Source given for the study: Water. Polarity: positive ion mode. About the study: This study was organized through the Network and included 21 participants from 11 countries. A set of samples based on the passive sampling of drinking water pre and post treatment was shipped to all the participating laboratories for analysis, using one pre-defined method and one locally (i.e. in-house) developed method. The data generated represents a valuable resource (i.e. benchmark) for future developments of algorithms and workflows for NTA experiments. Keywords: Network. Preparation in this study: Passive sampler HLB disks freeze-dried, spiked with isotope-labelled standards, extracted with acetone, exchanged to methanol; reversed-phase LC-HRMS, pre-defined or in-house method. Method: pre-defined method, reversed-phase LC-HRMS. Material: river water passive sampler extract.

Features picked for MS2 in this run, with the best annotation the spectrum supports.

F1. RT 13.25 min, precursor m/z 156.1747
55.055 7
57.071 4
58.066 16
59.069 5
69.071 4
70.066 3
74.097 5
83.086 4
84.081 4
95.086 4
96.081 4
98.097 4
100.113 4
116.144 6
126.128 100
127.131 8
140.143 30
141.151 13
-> Composition C10H22N+; not identified further.
Annotated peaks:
- 55.055 C4H7+
- 58.066 C3H8N+ (loss of C7H14)
- 69.071 C5H9+ (loss of C5H13N)
- 74.097 C4H12N+ (loss of C6H10)
- 83.086 C6H11+ (loss of C4H11N)
- 116.144 C7H18N+ (loss of C3H4)
- 126.128 C8H16N+ (loss of C2H6)
- 140.143 C9H18N+ (loss of CH4)

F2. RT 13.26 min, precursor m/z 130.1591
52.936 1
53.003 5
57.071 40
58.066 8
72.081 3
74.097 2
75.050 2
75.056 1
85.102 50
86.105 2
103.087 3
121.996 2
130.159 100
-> Composition C8H20N+; not identified further. Likely class: Organonitrogen compounds.
Annotated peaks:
- 57.071 C4H9+ (loss of C4H11N)
- 58.066 C3H8N+ (loss of C5H12)
- 72.081 C4H10N+ (loss of C4H10)
- 74.097 C4H12N+ (loss of C4H8)
- 85.102 C6H13+ (loss of C2H7N)
- 130.159 C8H20N+ (precursor)

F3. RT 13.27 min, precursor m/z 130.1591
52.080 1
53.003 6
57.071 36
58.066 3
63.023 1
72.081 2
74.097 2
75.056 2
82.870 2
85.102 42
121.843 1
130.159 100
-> Composition C8H20N+; not identified further. Likely class: Organonitrogen compounds.
Annotated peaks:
- 57.071 C4H9+ (loss of C4H11N)
- 58.066 C3H8N+ (loss of C5H12)
- 74.097 C4H12N+ (loss of C4H8)
- 85.102 C6H13+ (loss of C2H7N)
- 130.159 C8H20N+ (precursor)

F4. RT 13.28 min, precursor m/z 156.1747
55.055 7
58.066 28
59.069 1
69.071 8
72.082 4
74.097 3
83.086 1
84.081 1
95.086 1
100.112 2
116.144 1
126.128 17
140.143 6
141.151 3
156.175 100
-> Composition C10H22N+; not identified further.
Annotated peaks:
- 55.055 C4H7+
- 58.066 C3H8N+ (loss of C7H14)
- 69.071 C5H9+ (loss of C5H13N)
- 72.082 C4H10N+ (loss of C6H12)
- 74.097 C4H12N+ (loss of C6H10)
- 100.112 C6H14N+ (loss of C4H8)
- 126.128 C8H16N+ (loss of C2H6)
- 140.143 C9H18N+ (loss of CH4)
- 156.175 C10H22N+ (precursor)
Candidates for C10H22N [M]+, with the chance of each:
- 1,1,4,4-tetramethylazepan-1-ium, CC1(C)CCC[N+](C)(C)CC1: 0.10
- 1,1,2,2,3,3-hexamethylpyrrolidin-1-ium, CC1(C)CC[N+](C)(C)C1(C)C: 0.04
- none of these: 0.86

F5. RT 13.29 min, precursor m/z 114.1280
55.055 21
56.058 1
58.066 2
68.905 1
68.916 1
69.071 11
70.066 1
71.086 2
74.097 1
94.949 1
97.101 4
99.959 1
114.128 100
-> C7H16N+; most likely C7H15N as [M+H]+. No structure assigned.
Annotated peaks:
- 55.055 C4H7+ (loss of C3H9N)
- 58.066 C3H8N+ (loss of C4H8)
- 69.071 C5H9+ (loss of C2H7N)
- 70.066 C4H8N+ (loss of C3H8)
- 71.086 C5H11+ (loss of C2H5N)
- 97.101 C7H13+ (loss of NH3)
- 114.128 C7H16N+ (precursor)
Candidates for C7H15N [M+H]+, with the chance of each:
- Azocane, C1CCCNCCC1: 0.10
- 2,6-Dimethylpiperidine, CC1CCCC(C)N1: 0.04
- hept-6-en-1-amine, C=CCCCCCN: 0.03
- N-ethenyl-3-methylbutan-1-amine, C=CNCCC(C)C: 0.03
- none of these: 0.80

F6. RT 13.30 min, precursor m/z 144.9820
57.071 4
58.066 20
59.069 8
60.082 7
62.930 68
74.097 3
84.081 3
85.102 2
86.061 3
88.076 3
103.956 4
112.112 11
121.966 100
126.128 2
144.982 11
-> No annotation.

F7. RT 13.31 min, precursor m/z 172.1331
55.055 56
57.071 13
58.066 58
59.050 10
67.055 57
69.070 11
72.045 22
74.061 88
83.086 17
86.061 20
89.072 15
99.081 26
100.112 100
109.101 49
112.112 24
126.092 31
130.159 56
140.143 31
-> Composition C9H18NO2+; not identified further.
Annotated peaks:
- 55.055 C4H7+
- 57.071 C4H9+
- 59.050 C3H7O+
- 67.055 C5H7+
- 69.070 C5H9+
- 83.086 C6H11+ (loss of C3H7NO2)
- 99.081 C6H11O+ (loss of C3H7NO)
- 109.101 C8H13+ (loss of CH5NO2)

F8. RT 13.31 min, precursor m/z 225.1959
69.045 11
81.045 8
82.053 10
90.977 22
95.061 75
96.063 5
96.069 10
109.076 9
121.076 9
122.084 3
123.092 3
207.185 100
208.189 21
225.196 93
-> C13H25N2O+; most likely C13H24N2O as [M+H]+. No structure assigned.
Annotated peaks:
- 69.045 C3H5N2+
- 81.045 C4H5N2+
- 95.061 C5H7N2+
- 109.076 C6H9N2+
- 121.076 C7H9N2+
- 207.185 C13H23N2+ (loss of H2O)
- 225.196 C13H25N2O+ (precursor)
Candidates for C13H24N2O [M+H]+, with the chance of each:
- 1-(1H-imidazol-2-yl)decan-1-ol, CCCCCCCCCC(O)c1ncc[nH]1: 0.31
- none of these: 0.69

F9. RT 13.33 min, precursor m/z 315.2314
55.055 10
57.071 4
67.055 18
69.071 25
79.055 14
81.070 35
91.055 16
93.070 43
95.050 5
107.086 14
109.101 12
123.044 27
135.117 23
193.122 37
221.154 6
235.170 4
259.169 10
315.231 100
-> C21H31O2+; most likely C21H30O2 as [M+H]+. No structure assigned.
Annotated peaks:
- 55.055 C4H7+
- 57.071 C4H9+
- 67.055 C5H7+
- 69.071 C5H9+
- 79.055 C6H7+
- 81.070 C6H9+
- 91.055 C7H7+
- 93.070 C7H9+
- 95.050 C6H7O+
- 107.086 C8H11+
- 109.101 C8H13+
- 123.044 C7H7O2+
- 135.117 C10H15+
- 193.122 C12H17O2+
- 221.154 C14H21O2+ (loss of C7H10)
- 235.170 C15H23O2+ (loss of C6H8)
- 259.169 C17H23O2+ (loss of C4H8)
- 315.231 C21H31O2+ (precursor)
Candidates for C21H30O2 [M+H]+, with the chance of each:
- delta9-Tetrahydrocannabinol, CCCCCc1cc(O)c2c(c1)OC(C)(C)C1CCC(C)=CC21: 0.16
- Cannabidiol, C=C(C)C1CCC(C)=CC1c1c(O)cc(CCCCC)cc1O: 0.14
- C=C(C)C1CC(C)C=CC1c1c(O)cc(CCCCC)cc1O: 0.04
- C=C(C)C1CCC=C(C)C1c1c(O)cc(CCCCC)cc1O: 0.04
- none of these: 0.62

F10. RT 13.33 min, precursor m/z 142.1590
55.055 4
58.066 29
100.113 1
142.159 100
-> Composition C9H20N+; not identified further.
Annotated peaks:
- 55.055 C4H7+ (loss of C5H13N)
- 58.066 C3H8N+ (loss of C6H12)
- 142.159 C9H20N+ (precursor)

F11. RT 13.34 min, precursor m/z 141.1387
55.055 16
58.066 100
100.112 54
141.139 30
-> Composition C8H17N2+; not identified further.
Annotated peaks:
- 55.055 C4H7+ (loss of C4H10N2)
- 58.066 C3H8N+ (loss of C5H9N)
- 100.112 C6H14N+ (loss of C2H3N)
- 141.139 C8H17N2+ (precursor)

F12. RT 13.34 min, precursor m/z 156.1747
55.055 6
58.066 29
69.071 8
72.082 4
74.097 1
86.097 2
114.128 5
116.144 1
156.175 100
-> Composition C10H22N+; not identified further.
Annotated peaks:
- 55.055 C4H7+
- 58.066 C3H8N+ (loss of C7H14)
- 69.071 C5H9+ (loss of C5H13N)
- 72.082 C4H10N+ (loss of C6H12)
- 86.097 C5H12N+ (loss of C5H10)
- 114.128 C7H16N+ (loss of C3H6)
- 156.175 C10H22N+ (precursor)

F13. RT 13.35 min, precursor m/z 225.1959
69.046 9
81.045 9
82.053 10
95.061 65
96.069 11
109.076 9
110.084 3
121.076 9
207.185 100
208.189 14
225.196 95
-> C13H25N2O+; most likely C13H24N2O as [M+H]+. No structure assigned.
Annotated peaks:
- 69.046 C3H5N2+
- 81.045 C4H5N2+
- 95.061 C5H7N2+
- 109.076 C6H9N2+
- 121.076 C7H9N2+
- 207.185 C13H23N2+ (loss of H2O)
- 225.196 C13H25N2O+ (precursor)
Candidates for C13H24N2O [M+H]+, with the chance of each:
- 1-(1H-imidazol-2-yl)decan-1-ol, CCCCCCCCCC(O)c1ncc[nH]1: 0.31
- none of these: 0.69

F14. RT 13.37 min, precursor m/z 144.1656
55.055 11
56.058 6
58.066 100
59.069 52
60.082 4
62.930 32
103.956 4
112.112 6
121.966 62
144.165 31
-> Not annotated.

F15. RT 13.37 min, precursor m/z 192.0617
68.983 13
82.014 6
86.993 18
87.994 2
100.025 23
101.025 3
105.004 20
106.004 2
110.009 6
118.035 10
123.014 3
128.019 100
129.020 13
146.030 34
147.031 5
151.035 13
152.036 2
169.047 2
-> Not annotated.

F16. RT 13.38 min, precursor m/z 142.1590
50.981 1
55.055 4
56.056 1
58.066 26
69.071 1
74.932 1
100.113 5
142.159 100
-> Composition C9H20N+; not identified further.
Annotated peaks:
- 55.055 C4H7+ (loss of C5H13N)
- 58.066 C3H8N+ (loss of C6H12)
- 100.113 C6H14N+ (loss of C3H6)
- 142.159 C9H20N+ (precursor)

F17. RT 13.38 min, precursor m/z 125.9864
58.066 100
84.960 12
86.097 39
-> No annotation.

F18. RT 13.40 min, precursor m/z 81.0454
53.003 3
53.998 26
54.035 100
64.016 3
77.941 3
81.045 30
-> No confident match or formula.

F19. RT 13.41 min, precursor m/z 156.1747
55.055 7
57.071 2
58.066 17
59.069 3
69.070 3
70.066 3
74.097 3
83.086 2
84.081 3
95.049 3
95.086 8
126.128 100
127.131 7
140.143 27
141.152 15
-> Composition C10H22N+; not identified further.
Annotated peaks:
- 55.055 C4H7+
- 58.066 C3H8N+ (loss of C7H14)
- 126.128 C8H16N+ (loss of C2H6)
- 140.143 C9H18N+ (loss of CH4)

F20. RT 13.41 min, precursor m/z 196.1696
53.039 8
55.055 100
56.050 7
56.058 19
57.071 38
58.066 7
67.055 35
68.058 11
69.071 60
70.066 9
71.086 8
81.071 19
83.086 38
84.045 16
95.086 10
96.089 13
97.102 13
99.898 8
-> Composition C12H22NO+; not identified further.
Annotated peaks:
- 53.039 C4H5+
- 55.055 C4H7+
- 56.050 C3H6N+
- 57.071 C4H9+
- 58.066 C3H8N+
- 67.055 C5H7+
- 69.071 C5H9+
- 70.066 C4H8N+
- 71.086 C5H11+
- 81.071 C6H9+
- 83.086 C6H11+
- 84.045 C4H6NO+
- 95.086 C7H11+
- 97.102 C7H13+ (loss of C5H9NO)
